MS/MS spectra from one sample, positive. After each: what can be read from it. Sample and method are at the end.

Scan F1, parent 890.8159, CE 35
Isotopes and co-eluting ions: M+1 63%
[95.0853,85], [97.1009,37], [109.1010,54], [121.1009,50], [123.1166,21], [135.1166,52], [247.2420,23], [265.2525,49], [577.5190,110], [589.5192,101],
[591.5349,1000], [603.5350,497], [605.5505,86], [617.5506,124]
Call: Level 3: TG 53:2 | C56H104O6 | [M+NH4]+. Only the total of carbons and double bonds is known. Elutes at 789 s.
Assigned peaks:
95.0853 C7H11+
109.1010 C8H13+
135.1166 C10H15+
265.2525 C18H33O+
577.5190 C37H69O4+
589.5192 C38H69O4+
591.5349 C38H71O4+
603.5350 C39H71O4+
605.5505 C39H73O4+
617.5506 C40H73O4+

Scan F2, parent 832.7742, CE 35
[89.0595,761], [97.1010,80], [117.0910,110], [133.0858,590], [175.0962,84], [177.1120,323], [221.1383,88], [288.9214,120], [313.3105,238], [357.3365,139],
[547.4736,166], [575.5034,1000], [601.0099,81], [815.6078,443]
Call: C53H102NO5+; most likely C53H98O5 as [M+NH4]+. No structure assigned. Likely class: Glycerolipids. Elutes at 786 s.
Assigned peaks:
97.1010 C7H13+
117.0910 C6H13O2+
175.0962 C8H15O4+
313.3105 C20H41O2+
357.3365 C22H45O3+
547.4736 C35H63O4+
575.5034 C37H67O4+

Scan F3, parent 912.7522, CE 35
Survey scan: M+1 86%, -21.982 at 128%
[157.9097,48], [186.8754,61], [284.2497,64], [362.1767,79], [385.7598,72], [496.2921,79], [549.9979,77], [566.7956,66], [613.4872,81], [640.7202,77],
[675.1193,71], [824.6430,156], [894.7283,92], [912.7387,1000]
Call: No confident match or formula. Elutes at 790 s.

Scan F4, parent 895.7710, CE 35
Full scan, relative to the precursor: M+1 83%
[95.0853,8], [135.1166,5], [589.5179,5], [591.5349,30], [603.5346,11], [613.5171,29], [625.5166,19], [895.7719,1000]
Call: C56H104NaO6+; most likely C56H104O6 as [M+Na]+. No structure assigned. Likely class: Glycerolipids. Elutes at 790 s.
Assigned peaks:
95.0853 C7H11+
135.1166 C10H15+
625.5166 C39H70NaO4+
895.7719 precursor

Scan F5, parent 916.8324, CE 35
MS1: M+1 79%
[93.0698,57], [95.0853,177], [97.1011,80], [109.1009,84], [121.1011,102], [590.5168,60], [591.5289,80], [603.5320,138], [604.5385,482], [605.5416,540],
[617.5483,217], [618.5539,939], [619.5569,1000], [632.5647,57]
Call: Lipid: TG 55:3 (C58H106O6, [M+NH4]+). Sum composition; the individual chains are not resolved. Elutes at 786 s.
Assigned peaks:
93.0698 C7H9+
95.0853 C7H11+
97.1011 C7H13+
109.1009 C8H13+
590.5168 C37H68NO4+
603.5320 C39H71O4+
604.5385 C39H72O4+•
617.5483 C40H73O4+

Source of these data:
Species: Homo sapiens
Acquired on: Obitrap ID-X Tribrid
Decomposition stage: Fresh
Time: 2-10 days (fresh, pre-placement)
Material: tibial bone
Method: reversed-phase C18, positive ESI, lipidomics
Clinical group: deceased body donor
Data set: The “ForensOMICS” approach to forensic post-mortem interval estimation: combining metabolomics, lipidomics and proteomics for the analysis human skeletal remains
